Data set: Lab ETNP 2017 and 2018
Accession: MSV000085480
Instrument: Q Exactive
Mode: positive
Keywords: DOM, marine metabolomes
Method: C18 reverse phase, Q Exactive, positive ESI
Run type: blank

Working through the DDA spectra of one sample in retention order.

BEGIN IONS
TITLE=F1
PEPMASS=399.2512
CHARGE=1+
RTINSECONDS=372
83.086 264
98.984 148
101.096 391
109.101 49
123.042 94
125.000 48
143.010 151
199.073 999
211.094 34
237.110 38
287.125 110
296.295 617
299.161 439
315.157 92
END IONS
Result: C18H39O7P, seen as [M+H]+; assigned to Tri(butoxyethyl)phosphate, CCCCOCCOP(=O)(OCCOCCCC)OCCOCCCC. Class: Organic phosphoric acids and derivatives.
Candidates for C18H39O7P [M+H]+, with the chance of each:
  90% Tri(butoxyethyl)phosphate, CCCCOCCOP(=O)(OCCOCCCC)OCCOCCCC
  10% none of these
Annotated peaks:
  83.086 C6H11+
  98.984 H4O4P+
  101.096 C6H13O+
  109.101 C8H13+
  125.000 C2H6O4P+
  143.010 C2H8O5P+
  199.073 C6H16O5P+
  287.125 C10H24O7P+ (loss of C8H16)
  299.161 C12H28O6P+ (loss of C6H12O)
  315.157 C12H28O7P+ (loss of C6H12)

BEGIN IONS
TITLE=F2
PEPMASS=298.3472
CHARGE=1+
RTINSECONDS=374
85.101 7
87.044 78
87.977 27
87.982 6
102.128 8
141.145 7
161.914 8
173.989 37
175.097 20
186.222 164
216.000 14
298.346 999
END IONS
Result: The ion is C20H44N+.
Annotated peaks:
  85.101 C6H13+
  102.128 C6H16N+ (loss of C14H28)
  186.222 C12H28N+ (loss of C8H16)
  298.346 C20H44N+ precursor

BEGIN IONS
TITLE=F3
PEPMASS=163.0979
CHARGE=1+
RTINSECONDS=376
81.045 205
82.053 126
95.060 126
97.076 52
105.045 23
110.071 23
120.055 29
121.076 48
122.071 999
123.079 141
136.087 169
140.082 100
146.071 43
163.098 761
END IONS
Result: The ion is C8H11N4+.
Annotated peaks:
  81.045 C4H5N2+ (loss of C4H6N2)
  95.060 C5H7N2+ (loss of C3H4N2)
  97.076 C5H9N2+ (loss of C3H2N2)
  121.076 C7H9N2+ (loss of CH2N2)
  122.071 C6H8N3+ (loss of C2H3N)
  123.079 C6H9N3+•
  136.087 C7H10N3+ (loss of HCN)
  146.071 C8H8N3+ (loss of NH3)
  163.098 C8H11N4+ precursor

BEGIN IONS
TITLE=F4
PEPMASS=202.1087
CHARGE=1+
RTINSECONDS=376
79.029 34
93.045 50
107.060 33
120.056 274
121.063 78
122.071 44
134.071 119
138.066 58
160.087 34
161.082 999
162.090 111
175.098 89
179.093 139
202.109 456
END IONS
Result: The ion is C10H12N5+.
Annotated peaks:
  93.045 C5H5N2+ (loss of C5H7N3)
  120.056 C6H6N3+ (loss of C4H6N2)
  122.071 C6H8N3+ (loss of C4H4N2)
  134.071 C7H8N3+ (loss of C3H4N2)
  161.082 C8H9N4+ (loss of C2H3N)
  162.090 C8H10N4+•
  175.098 C9H11N4+ (loss of HCN)
  202.109 C10H12N5+ precursor

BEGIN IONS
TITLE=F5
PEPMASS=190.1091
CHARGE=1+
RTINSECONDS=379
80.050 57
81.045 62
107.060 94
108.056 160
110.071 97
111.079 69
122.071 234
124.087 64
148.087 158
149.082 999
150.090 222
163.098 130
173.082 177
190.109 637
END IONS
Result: The ion is C9H12N5+.
Annotated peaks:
  80.050 C5H6N+ (loss of C4H6N4)
  81.045 C4H5N2+ (loss of C5H7N3)
  107.060 C6H7N2+ (loss of C3H5N3)
  108.056 C5H6N3+ (loss of C4H6N2)
  110.071 C5H8N3+ (loss of C4H4N2)
  122.071 C6H8N3+ (loss of C3H4N2)
  124.087 C6H10N3+ (loss of C3H2N2)
  148.087 C8H10N3+ (loss of CH2N2)
  149.082 C7H9N4+ (loss of C2H3N)
  150.090 C7H10N4+•
  163.098 C8H11N4+ (loss of HCN)
  173.082 C9H9N4+ (loss of NH3)
  190.109 C9H12N5+ precursor

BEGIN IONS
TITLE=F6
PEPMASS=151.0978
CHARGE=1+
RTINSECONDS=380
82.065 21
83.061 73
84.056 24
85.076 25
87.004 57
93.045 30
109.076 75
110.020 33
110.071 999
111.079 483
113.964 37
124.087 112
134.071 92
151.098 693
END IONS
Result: The ion is C7H11N4+. May be an in-source fragment.
Annotated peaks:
  83.061 C4H7N2+ (loss of C3H4N2)
  109.076 C6H9N2+ (loss of CH2N2)
  110.071 C5H8N3+ (loss of C2H3N)
  124.087 C6H10N3+ (loss of HCN)
  134.071 C7H8N3+ (loss of NH3)
  151.098 C7H11N4+ precursor

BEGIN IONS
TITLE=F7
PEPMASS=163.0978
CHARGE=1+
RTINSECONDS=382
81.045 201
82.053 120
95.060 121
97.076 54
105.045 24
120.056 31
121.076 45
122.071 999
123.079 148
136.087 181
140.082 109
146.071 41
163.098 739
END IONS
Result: The ion is C8H11N4+.
Annotated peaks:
  81.045 C4H5N2+ (loss of C4H6N2)
  95.060 C5H7N2+ (loss of C3H4N2)
  97.076 C5H9N2+ (loss of C3H2N2)
  121.076 C7H9N2+ (loss of CH2N2)
  122.071 C6H8N3+ (loss of C2H3N)
  123.079 C6H9N3+•
  136.087 C7H10N3+ (loss of HCN)
  146.071 C8H8N3+ (loss of NH3)
  163.098 C8H11N4+ precursor

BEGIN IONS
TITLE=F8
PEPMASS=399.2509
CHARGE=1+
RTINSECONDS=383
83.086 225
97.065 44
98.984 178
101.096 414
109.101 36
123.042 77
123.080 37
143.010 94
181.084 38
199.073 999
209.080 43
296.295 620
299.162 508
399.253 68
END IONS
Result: C18H39O7P, seen as [M+H]+; assigned to Tri(butoxyethyl)phosphate, CCCCOCCOP(=O)(OCCOCCCC)OCCOCCCC.
Candidates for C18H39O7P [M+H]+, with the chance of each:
  91% Tri(butoxyethyl)phosphate, CCCCOCCOP(=O)(OCCOCCCC)OCCOCCCC
  9% none of these
Annotated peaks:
  83.086 C6H11+
  97.065 C6H9O+
  98.984 H4O4P+
  101.096 C6H13O+
  143.010 C2H8O5P+
  199.073 C6H16O5P+
  299.162 C12H28O6P+ (loss of C6H12O)
  399.253 C18H40O7P+ precursor

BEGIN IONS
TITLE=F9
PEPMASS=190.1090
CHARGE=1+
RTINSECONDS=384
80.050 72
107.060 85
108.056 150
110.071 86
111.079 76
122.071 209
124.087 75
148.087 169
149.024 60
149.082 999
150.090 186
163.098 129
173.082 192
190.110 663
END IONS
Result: The ion is C9H12N5+.
Annotated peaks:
  80.050 C5H6N+ (loss of C4H6N4)
  107.060 C6H7N2+ (loss of C3H5N3)
  108.056 C5H6N3+ (loss of C4H6N2)
  110.071 C5H8N3+ (loss of C4H4N2)
  122.071 C6H8N3+ (loss of C3H4N2)
  124.087 C6H10N3+ (loss of C3H2N2)
  148.087 C8H10N3+ (loss of CH2N2)
  149.082 C7H9N4+ (loss of C2H3N)
  150.090 C7H10N4+•
  163.098 C8H11N4+ (loss of HCN)
  173.082 C9H9N4+ (loss of NH3)
  190.110 C9H12N5+ precursor

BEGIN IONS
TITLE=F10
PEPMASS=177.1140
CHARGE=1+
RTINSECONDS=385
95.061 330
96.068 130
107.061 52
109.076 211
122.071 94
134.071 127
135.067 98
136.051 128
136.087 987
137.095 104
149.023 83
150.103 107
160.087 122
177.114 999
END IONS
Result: The ion is C9H13N4+.
Annotated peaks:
  95.061 C5H7N2+ (loss of C4H6N2)
  107.061 C6H7N2+ (loss of C3H6N2)
  109.076 C6H9N2+ (loss of C3H4N2)
  122.071 C6H8N3+ (loss of C3H5N)
  134.071 C7H8N3+ (loss of C2H5N)
  135.067 C6H7N4+ (loss of C3H6)
  136.087 C7H10N3+ (loss of C2H3N)
  137.095 C7H11N3+•
  150.103 C8H12N3+ (loss of HCN)
  160.087 C9H10N3+ (loss of NH3)
  177.114 C9H13N4+ precursor

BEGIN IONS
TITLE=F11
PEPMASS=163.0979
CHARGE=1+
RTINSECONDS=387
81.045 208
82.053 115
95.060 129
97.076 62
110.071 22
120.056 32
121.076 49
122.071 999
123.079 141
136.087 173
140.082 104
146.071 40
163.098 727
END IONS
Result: The ion is C8H11N4+.
Annotated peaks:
  81.045 C4H5N2+ (loss of C4H6N2)
  95.060 C5H7N2+ (loss of C3H4N2)
  97.076 C5H9N2+ (loss of C3H2N2)
  121.076 C7H9N2+ (loss of CH2N2)
  122.071 C6H8N3+ (loss of C2H3N)
  123.079 C6H9N3+•
  136.087 C7H10N3+ (loss of HCN)
  146.071 C8H8N3+ (loss of NH3)
  163.098 C8H11N4+ precursor

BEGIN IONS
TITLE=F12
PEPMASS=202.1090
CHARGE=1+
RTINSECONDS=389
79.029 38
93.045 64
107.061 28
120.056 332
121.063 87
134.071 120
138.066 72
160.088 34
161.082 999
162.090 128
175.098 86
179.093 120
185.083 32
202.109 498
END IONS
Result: The ion is C10H12N5+.
Annotated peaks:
  93.045 C5H5N2+ (loss of C5H7N3)
  120.056 C6H6N3+ (loss of C4H6N2)
  134.071 C7H8N3+ (loss of C3H4N2)
  161.082 C8H9N4+ (loss of C2H3N)
  162.090 C8H10N4+•
  175.098 C9H11N4+ (loss of HCN)
  202.109 C10H12N5+ precursor
